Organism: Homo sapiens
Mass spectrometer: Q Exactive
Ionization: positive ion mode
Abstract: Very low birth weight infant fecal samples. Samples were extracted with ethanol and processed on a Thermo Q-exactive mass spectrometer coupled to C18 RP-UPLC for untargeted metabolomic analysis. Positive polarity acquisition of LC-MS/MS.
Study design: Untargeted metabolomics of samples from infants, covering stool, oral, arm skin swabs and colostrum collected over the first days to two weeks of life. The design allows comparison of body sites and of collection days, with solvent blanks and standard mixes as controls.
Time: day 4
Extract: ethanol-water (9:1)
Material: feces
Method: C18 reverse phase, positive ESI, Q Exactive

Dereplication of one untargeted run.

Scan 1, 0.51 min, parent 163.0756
    163.0755 [29] C10H11O2+ (precursor)
    151.0184 [4]
    145.0077 [7]
    139.9823 [20]
    127.0754 [6]
    116.9662 [6]
    106.0369 [7]
    105.0336 [100] C7H5O+ loss of C3H6O
    84.9599 [5]
Annotation?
Composition C10H11O2+; not identified further. Possibly formed in the source. Estimated probability 1.00.

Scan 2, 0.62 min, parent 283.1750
    283.1743 [5] C12H27O7+ (precursor)
    239.1488 [29] C10H23O6+ loss of C2H4O
    177.1121 [9] C8H17O4+ loss of C4H10O3
    133.0860 [49] C6H13O3+ loss of C6H14O4
    97.0649 [11]
    89.0599 [100] C4H9O2+ loss of C8H18O5
    87.0441 [7] C4H7O2+ loss of C8H20O5
    81.0699 [5]
    73.0288 [9]
    57.0704 [7]
Which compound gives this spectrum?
Formula C12H26O7, ion [M+H]+. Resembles Hexaethylene glycol (OCCOCCOCCOCCOCCOCCO) but not peak for peak; possibly an isomer.

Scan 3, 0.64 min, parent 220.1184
    220.1178 [38] C9H18NO5+ (precursor)
    202.1075 [39] C9H16NO4+ loss of H2O
    185.0811 [14] C9H13O4+ loss of H2O + NH3
    184.0968 [24] C9H14NO3+ loss of 2 H2O
    176.1186 [12]
    133.0174 [11]
    124.0759 [10] C7H10NO+ loss of C2H8O4
    116.0344 [11] C4H6NO3+ loss of C5H12O2
    90.0551 [100] C3H8NO2+ loss of C6H10O3
    87.0443 [28] C4H7O2+ loss of C5H11NO3
What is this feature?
Composition C9H18NO5+; not identified further. Estimated probability 1.00.

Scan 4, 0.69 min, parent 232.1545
    232.1545 [46] C11H22NO4+ (precursor)
    215.0899 [6]
    173.0811 [22] C8H13O4+ loss of C3H9N
    153.0744 [8]
    152.0708 [76] C8H10NO2+ loss of C3H12O2
    110.0602 [11] C6H8NO+ loss of C5H14O3
    86.0319 [4]
    85.0286 [100] C4H5O2+ loss of C7H17NO2
    60.0813 [10] C3H10N+ loss of C8H12O4
Annotation?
CAR 4:0, C11H21NO4, [M+H]+; acylcarnitine by its class-specific fragments.

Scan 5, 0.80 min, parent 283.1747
    283.1747 [5] C12H27O7+ (precursor)
    239.1491 [36] C10H23O6+ loss of C2H4O
    177.1124 [8] C8H17O4+ loss of C4H10O3
    163.0752 [5]
    133.0860 [52] C6H13O3+ loss of C6H14O4
    95.0854 [5]
    89.0599 [100] C4H9O2+ loss of C8H18O5
    87.0441 [9] C4H7O2+ loss of C8H20O5
    83.0857 [5]
    73.0288 [9]
What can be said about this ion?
Tentative: Hexaethylene glycol (C12H26O7, [M+H]+), OCCOCCOCCOCCOCCOCCO, or a close isomer.

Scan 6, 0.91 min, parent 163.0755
    163.0755 [33] C10H11O2+ (precursor)
    145.0078 [6]
    140.9821 [5]
    139.9822 [52]
    116.9662 [17]
    106.0370 [8]
    105.0336 [100] C7H5O+ loss of C3H6O
    84.9599 [10]
    80.9453 [8]
Which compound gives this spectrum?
Composition C10H11O2+; not identified further. Possibly formed in the source. Estimated probability 1.00.

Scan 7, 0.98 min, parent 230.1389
    169.0865 [17] C9H13O3+ loss of C2H7NO
    168.0741 [14]
    167.1073 [9] C10H15O2+ loss of CH5NO2
    167.0705 [100] C9H11O3+ loss of C2H9NO
    151.0759 [14] C9H11O2+ loss of C2H9NO2
    123.0805 [10] C8H11O+ loss of C3H9NO3
    116.0705 [8]
    111.0440 [9] C6H7O2+ loss of C5H13NO2
    86.0965 [11]
    72.0812 [9]
What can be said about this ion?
Likely formula C11H16O4 ([M+NH4]+, ion C11H20NO4+). Estimated probability 0.98.

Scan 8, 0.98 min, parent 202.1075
    202.1074 [8] C9H16NO4+ (precursor)
    185.0810 [67] C9H13O4+ loss of NH3
    167.0705 [44] C9H11O3+ loss of H2O + NH3
    149.0599 [14] C9H9O2+ loss of 2 H2O + NH3
    139.0755 [21] C8H11O2+ loss of CH5NO2
    125.0598 [100] C7H9O2+ loss of C2H7NO2
    121.0649 [12] C8H9O+ loss of CH7NO3
    111.0805 [7] C7H11O+ loss of C2H5NO3
    99.0442 [8] C5H7O2+ loss of C4H9NO2
    97.0648 [7] C6H9O+ loss of C3H7NO3
What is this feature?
Composition C9H16NO4+; not identified further. Estimated probability 1.00.
